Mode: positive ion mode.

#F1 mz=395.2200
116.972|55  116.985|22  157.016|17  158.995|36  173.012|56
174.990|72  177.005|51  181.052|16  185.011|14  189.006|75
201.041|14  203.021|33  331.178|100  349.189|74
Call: No confident match or formula. Eluted at 8.1 min.

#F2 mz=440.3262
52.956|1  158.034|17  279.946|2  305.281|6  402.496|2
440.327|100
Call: No confident match or formula. Eluted at 8.1 min.

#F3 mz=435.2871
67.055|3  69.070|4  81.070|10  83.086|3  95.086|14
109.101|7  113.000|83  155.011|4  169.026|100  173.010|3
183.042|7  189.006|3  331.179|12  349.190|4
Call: Likely formula C22H43O6P ([M+H]+, ion C22H44O6P+). Confidence 0.96. Eluted at 8.1 min.
Structure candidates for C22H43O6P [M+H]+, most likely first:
  CCCCCCCCC=CCCCCCCC=COCC(O)COP(=O)(O)OC (in silico): 0.15
  something else: 0.85
Annotated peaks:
  81.070 C6H9+
  95.086 C7H11+
  109.101 C8H13+
  113.000 CH6O4P+
  155.011 C3H8O5P+
  169.026 C4H10O5P+
  183.042 C5H12O5P+

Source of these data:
Source: Mus musculus
Acquired on: Q Exactive
Preparation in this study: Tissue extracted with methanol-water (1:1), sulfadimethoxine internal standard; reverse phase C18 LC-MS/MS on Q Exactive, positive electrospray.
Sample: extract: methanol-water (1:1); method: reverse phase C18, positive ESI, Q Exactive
Study: ABX 3D Mouse Plates 1-16
Tags: 3DMouse
Repository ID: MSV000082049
